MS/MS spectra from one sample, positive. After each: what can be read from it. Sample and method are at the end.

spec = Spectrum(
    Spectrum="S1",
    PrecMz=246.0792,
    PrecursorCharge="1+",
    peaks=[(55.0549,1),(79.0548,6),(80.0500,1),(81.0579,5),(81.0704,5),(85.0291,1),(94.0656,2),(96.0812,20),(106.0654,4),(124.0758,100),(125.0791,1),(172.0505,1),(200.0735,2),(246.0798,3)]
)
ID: The ion is C10H16NO4S+. Confidence 0.97. Energy setting: 27.5.
Peak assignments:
  m/z 79.0548 C6H7+
  m/z 81.0704 C6H9+
  m/z 96.0812 C6H10N+
  m/z 124.0758 C7H10NO+
  m/z 246.0798 C10H16NO4S+ (precursor)

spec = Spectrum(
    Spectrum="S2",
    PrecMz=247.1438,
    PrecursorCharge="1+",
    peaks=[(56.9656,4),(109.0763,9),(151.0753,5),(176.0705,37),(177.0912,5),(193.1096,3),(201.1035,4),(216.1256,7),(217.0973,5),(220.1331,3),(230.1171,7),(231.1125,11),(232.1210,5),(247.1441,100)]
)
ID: Ion formula probably C14H19N2O2+. Confidence 0.57. Energy setting: 27.5.
Peak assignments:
  m/z 109.0763 C6H9N2+
  m/z 151.0753 C9H11O2+
  m/z 176.0705 C10H10NO2+
  m/z 177.0912 C11H13O2+
  m/z 216.1256 C13H16N2O+•
  m/z 217.0973 C12H13N2O2+
  m/z 220.1331 C13H18NO2+
  m/z 230.1171 C14H16NO2+
  m/z 231.1125 C13H15N2O2+
  m/z 232.1210 C13H16N2O2+•
  m/z 247.1441 C14H19N2O2+ (precursor)

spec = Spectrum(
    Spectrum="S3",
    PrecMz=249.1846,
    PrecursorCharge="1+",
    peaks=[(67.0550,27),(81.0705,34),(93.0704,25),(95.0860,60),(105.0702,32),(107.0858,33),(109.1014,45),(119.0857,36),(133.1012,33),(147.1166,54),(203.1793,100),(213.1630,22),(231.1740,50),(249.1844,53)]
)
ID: The ion is C16H25O2+. Confidence 1.00. Energy setting: 27.5.
Peak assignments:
  m/z 67.0550 C5H7+
  m/z 81.0705 C6H9+
  m/z 93.0704 C7H9+
  m/z 95.0860 C7H11+
  m/z 105.0702 C8H9+
  m/z 107.0858 C8H11+
  m/z 109.1014 C8H13+
  m/z 119.0857 C9H11+
  m/z 133.1012 C10H13+
  m/z 147.1166 C11H15+
  m/z 203.1793 C15H23+
  m/z 213.1630 C16H21+
  m/z 231.1740 C16H23O+
  m/z 249.1844 C16H25O2+ (precursor)

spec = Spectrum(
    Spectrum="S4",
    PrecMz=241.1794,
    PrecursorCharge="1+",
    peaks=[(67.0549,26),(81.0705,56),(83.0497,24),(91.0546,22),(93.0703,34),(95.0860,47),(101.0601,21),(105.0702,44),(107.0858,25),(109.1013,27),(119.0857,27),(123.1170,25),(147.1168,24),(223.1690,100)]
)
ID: Ion C14H25O3+, likely [M+H]+ of C14H24O3; structure open. Confidence 0.84. Energy setting: 27.5.
Peak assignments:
  m/z 67.0549 C5H7+
  m/z 81.0705 C6H9+
  m/z 83.0497 C5H7O+
  m/z 91.0546 C7H7+
  m/z 93.0703 C7H9+
  m/z 95.0860 C7H11+
  m/z 101.0601 C5H9O2+
  m/z 105.0702 C8H9+
  m/z 107.0858 C8H11+
  m/z 109.1013 C8H13+
  m/z 119.0857 C9H11+
  m/z 123.1170 C9H15+
  m/z 147.1168 C11H15+
  m/z 223.1690 C14H23O2+

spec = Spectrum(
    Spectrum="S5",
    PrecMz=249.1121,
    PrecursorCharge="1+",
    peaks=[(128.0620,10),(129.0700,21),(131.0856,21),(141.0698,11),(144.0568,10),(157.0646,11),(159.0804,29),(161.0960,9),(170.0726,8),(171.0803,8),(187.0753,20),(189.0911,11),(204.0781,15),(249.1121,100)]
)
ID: The ion is C14H17O4+. Confidence 1.00. Energy setting: 27.5.
Peak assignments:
  m/z 128.0620 C10H8+•
  m/z 129.0700 C10H9+
  m/z 131.0856 C10H11+
  m/z 141.0698 C11H9+
  m/z 144.0568 C10H8O+•
  m/z 157.0646 C11H9O+
  m/z 159.0804 C11H11O+
  m/z 161.0960 C11H13O+
  m/z 170.0726 C12H10O+•
  m/z 171.0803 C12H11O+
  m/z 187.0753 C12H11O2+
  m/z 189.0911 C12H13O2+
  m/z 204.0781 C12H12O3+•
  m/z 249.1121 C14H17O4+ (precursor)

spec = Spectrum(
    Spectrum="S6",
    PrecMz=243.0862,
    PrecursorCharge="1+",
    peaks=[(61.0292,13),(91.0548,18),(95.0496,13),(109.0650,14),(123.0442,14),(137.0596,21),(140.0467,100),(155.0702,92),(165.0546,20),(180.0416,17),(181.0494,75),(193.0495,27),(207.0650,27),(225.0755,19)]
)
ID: Ion C11H15O6+, likely [M+H]+ of C11H14O6; structure open. Likely class: Organooxygen compounds. Confidence 0.99. Energy setting: 27.5.
Candidates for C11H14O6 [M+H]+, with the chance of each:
  2,3-dihydroxy-1-(4-hydroxy-3,5-dimethoxyphenyl)propan-1-one, COc1cc(C(=O)C(O)CO)cc(OC)c1O 0.48
  methyl 2-hydroxy-2-(4-hydroxy-3,5-dimethoxyphenyl)acetate, COC(=O)C(O)c1cc(OC)c(O)c(OC)c1 0.04
  none of these 0.48
Peak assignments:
  m/z 61.0292 C2H5O2+
  m/z 91.0548 C7H7+
  m/z 95.0496 C6H7O+
  m/z 109.0650 C7H9O+
  m/z 123.0442 C7H7O2+
  m/z 137.0596 C8H9O2+
  m/z 140.0467 C7H8O3+•
  m/z 155.0702 C8H11O3+
  m/z 165.0546 C9H9O3+
  m/z 180.0416 C9H8O4+•
  m/z 181.0494 C9H9O4+
  m/z 193.0495 C10H9O4+
  m/z 207.0650 C11H11O4+
  m/z 225.0755 C11H13O5+

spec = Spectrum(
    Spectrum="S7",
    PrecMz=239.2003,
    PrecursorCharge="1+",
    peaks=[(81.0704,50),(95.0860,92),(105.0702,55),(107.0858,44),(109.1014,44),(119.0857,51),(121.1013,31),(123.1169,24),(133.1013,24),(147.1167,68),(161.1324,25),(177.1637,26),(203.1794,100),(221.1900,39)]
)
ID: Ion C15H27O2+, likely [M+H]+ of C15H26O2; structure open. Confidence 0.96. Energy setting: 27.5.
Peak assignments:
  m/z 81.0704 C6H9+
  m/z 95.0860 C7H11+
  m/z 105.0702 C8H9+
  m/z 107.0858 C8H11+
  m/z 109.1014 C8H13+
  m/z 119.0857 C9H11+
  m/z 121.1013 C9H13+
  m/z 123.1169 C9H15+
  m/z 161.1324 C12H17+
  m/z 177.1637 C13H21+
  m/z 203.1794 C15H23+
  m/z 221.1900 C15H25O+

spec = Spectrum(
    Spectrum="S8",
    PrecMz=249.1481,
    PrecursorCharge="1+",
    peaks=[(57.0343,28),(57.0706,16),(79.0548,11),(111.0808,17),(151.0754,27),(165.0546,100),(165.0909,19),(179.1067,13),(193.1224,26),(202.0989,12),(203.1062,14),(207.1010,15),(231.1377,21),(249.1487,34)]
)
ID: The ion is C15H21O3+. Confidence 0.99. Energy setting: 27.5.
Peak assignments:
  m/z 57.0343 C3H5O+
  m/z 57.0706 C4H9+
  m/z 79.0548 C6H7+
  m/z 111.0808 C7H11O+
  m/z 151.0754 C9H11O2+
  m/z 165.0546 C9H9O3+
  m/z 165.0909 C10H13O2+
  m/z 179.1067 C11H15O2+
  m/z 193.1224 C12H17O2+
  m/z 202.0989 C13H14O2+•
  m/z 203.1062 C13H15O2+
  m/z 207.1010 C12H15O3+
  m/z 231.1377 C15H19O2+
  m/z 249.1487 C15H21O3+ (precursor)

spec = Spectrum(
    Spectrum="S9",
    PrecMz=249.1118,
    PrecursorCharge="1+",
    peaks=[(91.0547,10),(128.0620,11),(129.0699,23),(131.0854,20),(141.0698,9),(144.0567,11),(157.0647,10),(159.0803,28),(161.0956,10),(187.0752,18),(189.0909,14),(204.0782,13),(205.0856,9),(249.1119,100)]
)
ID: The ion is C14H17O4+. Confidence 1.00. Energy setting: 27.5.
Peak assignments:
  m/z 91.0547 C7H7+
  m/z 128.0620 C10H8+•
  m/z 129.0699 C10H9+
  m/z 131.0854 C10H11+
  m/z 141.0698 C11H9+
  m/z 144.0567 C10H8O+•
  m/z 157.0647 C11H9O+
  m/z 159.0803 C11H11O+
  m/z 161.0956 C11H13O+
  m/z 187.0752 C12H11O2+
  m/z 189.0909 C12H13O2+
  m/z 204.0782 C12H12O3+•
  m/z 205.0856 C12H13O3+
  m/z 249.1119 C14H17O4+ (precursor)

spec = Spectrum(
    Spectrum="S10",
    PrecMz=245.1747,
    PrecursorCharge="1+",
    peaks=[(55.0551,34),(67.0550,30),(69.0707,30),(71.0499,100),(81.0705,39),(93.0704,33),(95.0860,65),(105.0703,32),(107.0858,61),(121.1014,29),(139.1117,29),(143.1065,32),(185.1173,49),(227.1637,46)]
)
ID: Ion C13H25O4+, likely [M+H]+ of C13H24O4; structure open. Confidence 0.91. Energy setting: 27.5.
Peak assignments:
  m/z 55.0551 C4H7+
  m/z 67.0550 C5H7+
  m/z 69.0707 C5H9+
  m/z 71.0499 C4H7O+
  m/z 81.0705 C6H9+
  m/z 93.0704 C7H9+
  m/z 95.0860 C7H11+
  m/z 105.0703 C8H9+
  m/z 107.0858 C8H11+
  m/z 121.1014 C9H13+
  m/z 139.1117 C9H15O+
  m/z 143.1065 C8H15O2+
  m/z 185.1173 C10H17O3+
  m/z 227.1637 C13H23O3+

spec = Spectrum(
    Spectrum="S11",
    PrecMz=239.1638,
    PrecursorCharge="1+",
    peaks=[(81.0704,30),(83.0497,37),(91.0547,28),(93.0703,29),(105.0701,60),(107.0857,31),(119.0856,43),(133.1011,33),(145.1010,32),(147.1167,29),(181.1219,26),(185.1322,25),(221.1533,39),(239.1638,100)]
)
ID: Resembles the [M+H-2H2O]+ spectrum of FA 18:2;O3 (m/z 293.2111); the precursor differs by -C4H6. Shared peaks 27, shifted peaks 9. That gives C14H23O3+. The scaffold is a hypothesis. Energy setting: 27.5.
Peak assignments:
  m/z 81.0704 C6H9+
  m/z 83.0497 C5H7O+
  m/z 91.0547 C7H7+
  m/z 93.0703 C7H9+
  m/z 105.0701 C8H9+
  m/z 107.0857 C8H11+
  m/z 119.0856 C9H11+
  m/z 133.1011 C10H13+
  m/z 145.1010 C11H13+
  m/z 147.1167 C11H15+
  m/z 185.1322 C14H17+
  m/z 221.1533 C14H21O2+
  m/z 239.1638 C14H23O3+ (precursor)

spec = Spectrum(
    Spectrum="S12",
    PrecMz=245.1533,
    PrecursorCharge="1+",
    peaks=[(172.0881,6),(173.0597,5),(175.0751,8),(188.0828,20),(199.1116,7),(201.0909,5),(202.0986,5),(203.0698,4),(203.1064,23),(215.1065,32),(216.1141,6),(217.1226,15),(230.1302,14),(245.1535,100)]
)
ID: The ion is C16H21O2+. Confidence 0.98. Energy setting: 27.5.
Peak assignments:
  m/z 172.0881 C12H12O+•
  m/z 173.0597 C11H9O2+
  m/z 175.0751 C11H11O2+
  m/z 188.0828 C12H12O2+•
  m/z 199.1116 C14H15O+
  m/z 201.0909 C13H13O2+
  m/z 202.0986 C13H14O2+•
  m/z 203.1064 C13H15O2+
  m/z 215.1065 C14H15O2+
  m/z 216.1141 C14H16O2+•
  m/z 217.1226 C14H17O2+
  m/z 230.1302 C15H18O2+•
  m/z 245.1535 C16H21O2+ (precursor)

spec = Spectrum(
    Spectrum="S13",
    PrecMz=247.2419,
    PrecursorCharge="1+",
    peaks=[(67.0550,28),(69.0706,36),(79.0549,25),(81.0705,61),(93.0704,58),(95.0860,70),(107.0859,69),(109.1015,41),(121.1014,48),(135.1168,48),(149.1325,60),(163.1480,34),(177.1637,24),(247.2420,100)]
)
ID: The ion is C18H31+. Confidence 1.00. Energy setting: 27.5.
Peak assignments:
  m/z 67.0550 C5H7+
  m/z 69.0706 C5H9+
  m/z 79.0549 C6H7+
  m/z 81.0705 C6H9+
  m/z 93.0704 C7H9+
  m/z 95.0860 C7H11+
  m/z 107.0859 C8H11+
  m/z 109.1015 C8H13+
  m/z 121.1014 C9H13+
  m/z 135.1168 C10H15+
  m/z 149.1325 C11H17+
  m/z 163.1480 C12H19+
  m/z 177.1637 C13H21+
  m/z 247.2420 C18H31+ (precursor)

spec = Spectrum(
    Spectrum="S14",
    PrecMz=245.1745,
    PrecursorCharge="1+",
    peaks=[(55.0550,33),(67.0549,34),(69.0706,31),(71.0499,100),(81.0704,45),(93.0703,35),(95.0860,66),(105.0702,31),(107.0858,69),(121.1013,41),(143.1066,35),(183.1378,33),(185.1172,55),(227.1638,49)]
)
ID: Ion C13H25O4+, likely [M+H]+ of C13H24O4; structure open. Confidence 0.91. Energy setting: 27.5.
Peak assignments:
  m/z 55.0550 C4H7+
  m/z 67.0549 C5H7+
  m/z 69.0706 C5H9+
  m/z 71.0499 C4H7O+
  m/z 81.0704 C6H9+
  m/z 93.0703 C7H9+
  m/z 95.0860 C7H11+
  m/z 105.0702 C8H9+
  m/z 107.0858 C8H11+
  m/z 121.1013 C9H13+
  m/z 143.1066 C8H15O2+
  m/z 183.1378 C11H19O2+
  m/z 185.1172 C10H17O3+
  m/z 227.1638 C13H23O3+

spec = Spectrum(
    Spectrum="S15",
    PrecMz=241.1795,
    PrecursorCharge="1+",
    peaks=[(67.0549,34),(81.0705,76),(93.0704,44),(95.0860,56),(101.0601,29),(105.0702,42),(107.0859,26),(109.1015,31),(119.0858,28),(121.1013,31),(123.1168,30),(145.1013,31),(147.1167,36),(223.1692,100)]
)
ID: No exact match. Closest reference: FA 18:2;O3 ([M+H-H2O]+ 311.2217), shifted by -70.0419 (-C4H6O). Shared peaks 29, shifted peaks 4. Ion formula C14H25O3+. The scaffold is a hypothesis. Energy setting: 27.5.
Peak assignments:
  m/z 67.0549 C5H7+
  m/z 81.0705 C6H9+
  m/z 93.0704 C7H9+
  m/z 95.0860 C7H11+
  m/z 105.0702 C8H9+
  m/z 107.0859 C8H11+
  m/z 109.1015 C8H13+
  m/z 119.0858 C9H11+
  m/z 121.1013 C9H13+
  m/z 123.1168 C9H15+
  m/z 145.1013 C11H13+
  m/z 147.1167 C11H15+
  m/z 223.1692 C14H23O2+

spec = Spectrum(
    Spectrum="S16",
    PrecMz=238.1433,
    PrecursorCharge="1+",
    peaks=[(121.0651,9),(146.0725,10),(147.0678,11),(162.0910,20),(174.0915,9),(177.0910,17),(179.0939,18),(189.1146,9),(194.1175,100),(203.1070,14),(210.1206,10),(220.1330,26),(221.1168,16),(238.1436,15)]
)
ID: The ion is C13H20NO3+. Confidence 0.93. Energy setting: 27.5.
Peak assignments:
  m/z 121.0651 C8H9O+
  m/z 147.0678 C9H9NO+•
  m/z 162.0910 C10H12NO+
  m/z 174.0915 C11H12NO+
  m/z 177.0910 C11H13O2+
  m/z 179.0939 C10H13NO2+•
  m/z 194.1175 C11H16NO2+
  m/z 203.1070 C13H15O2+
  m/z 220.1330 C13H18NO2+
  m/z 221.1168 C13H17O3+
  m/z 238.1436 C13H20NO3+ (precursor)

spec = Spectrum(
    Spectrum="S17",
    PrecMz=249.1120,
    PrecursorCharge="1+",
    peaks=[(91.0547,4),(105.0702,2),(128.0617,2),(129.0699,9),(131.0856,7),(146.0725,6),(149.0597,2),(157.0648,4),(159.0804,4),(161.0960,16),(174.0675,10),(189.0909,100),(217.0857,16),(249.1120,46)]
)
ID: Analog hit: Sinapyl alcohol | COc1cc(C=CCO)cc(OC)c1O | [M+H-H2O]+ | delta +56.0262 | +C3H4O. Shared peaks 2, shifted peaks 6. Ion formula C14H17O4+. The link is tentative. Energy setting: 27.5.
Peak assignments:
  m/z 91.0547 C7H7+
  m/z 105.0702 C8H9+
  m/z 159.0804 C11H11O+
  m/z 161.0960 C11H13O+
  m/z 174.0675 C11H10O2+•
  m/z 189.0909 C12H13O2+
  m/z 217.0857 C13H13O3+
  m/z 249.1120 C14H17O4+ (precursor)

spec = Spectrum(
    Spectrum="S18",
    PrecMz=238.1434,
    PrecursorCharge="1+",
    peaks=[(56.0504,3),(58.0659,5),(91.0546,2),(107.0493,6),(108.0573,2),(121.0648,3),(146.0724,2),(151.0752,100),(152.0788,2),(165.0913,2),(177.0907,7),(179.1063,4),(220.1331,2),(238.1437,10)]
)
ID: The ion is C13H20NO3+. Likely class: Benzene and substituted derivatives. Confidence 0.96. Energy setting: 27.5.
Peak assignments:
  m/z 58.0659 C3H8N+
  m/z 107.0493 C7H7O+
  m/z 151.0752 C9H11O2+
  m/z 177.0907 C11H13O2+
  m/z 238.1437 C13H20NO3+ (precursor)

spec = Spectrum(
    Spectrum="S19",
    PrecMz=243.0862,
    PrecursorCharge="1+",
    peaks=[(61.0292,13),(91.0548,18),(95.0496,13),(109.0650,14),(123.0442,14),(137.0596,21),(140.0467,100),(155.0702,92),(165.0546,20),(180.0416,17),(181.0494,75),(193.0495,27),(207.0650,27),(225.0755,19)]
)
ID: Ion C11H15O6+, likely [M+H]+ of C11H14O6; structure open. Likely class: Organooxygen compounds. Confidence 0.99. Energy setting: 27.5.
Candidates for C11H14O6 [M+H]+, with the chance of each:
  2,3-dihydroxy-1-(4-hydroxy-3,5-dimethoxyphenyl)propan-1-one, COc1cc(C(=O)C(O)CO)cc(OC)c1O 0.48
  methyl 2-hydroxy-2-(4-hydroxy-3,5-dimethoxyphenyl)acetate, COC(=O)C(O)c1cc(OC)c(O)c(OC)c1 0.04
  none of these 0.48
Peak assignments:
  m/z 61.0292 C2H5O2+
  m/z 91.0548 C7H7+
  m/z 95.0496 C6H7O+
  m/z 109.0650 C7H9O+
  m/z 123.0442 C7H7O2+
  m/z 137.0596 C8H9O2+
  m/z 140.0467 C7H8O3+•
  m/z 155.0702 C8H11O3+
  m/z 165.0546 C9H9O3+
  m/z 180.0416 C9H8O4+•
  m/z 181.0494 C9H9O4+
  m/z 193.0495 C10H9O4+
  m/z 207.0650 C11H11O4+
  m/z 225.0755 C11H13O5+

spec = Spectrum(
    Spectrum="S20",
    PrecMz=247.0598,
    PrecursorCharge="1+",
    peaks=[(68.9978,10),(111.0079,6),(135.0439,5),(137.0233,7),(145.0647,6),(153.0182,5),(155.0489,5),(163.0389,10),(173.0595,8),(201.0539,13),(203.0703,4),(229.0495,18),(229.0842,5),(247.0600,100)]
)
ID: Ion C13H11O5+, likely [M+H]+ of C13H10O5; structure open. Confidence 0.96. Energy setting: 27.5.
Candidates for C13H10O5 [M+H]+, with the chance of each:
  hispidin, O=c1cc(O)cc(C=Cc2ccc(O)c(O)c2)o1 0.14
  2-[(E)-2-(3,5-dihydroxyphenyl)ethenyl]-5-hydroxypyran-4-one, O=c1cc(C=Cc2cc(O)cc(O)c2)occ1O 0.06
  none of these 0.80
Peak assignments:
  m/z 68.9978 C3HO2+
  m/z 111.0079 C5H3O3+
  m/z 135.0439 C8H7O2+
  m/z 137.0233 C7H5O3+
  m/z 145.0647 C10H9O+
  m/z 153.0182 C7H5O4+
  m/z 155.0489 C11H7O+
  m/z 163.0389 C9H7O3+
  m/z 173.0595 C11H9O2+
  m/z 201.0539 C12H9O3+
  m/z 203.0703 C12H11O3+
  m/z 229.0495 C13H9O4+
  m/z 247.0600 C13H11O5+ (precursor)

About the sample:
Organism listed for the study: Cinnamomum camphora
Mass spectrometer: Q Exactive
Title: Reference metabolome of Cinnamomum camphora, several tissues, redundant spectra removed
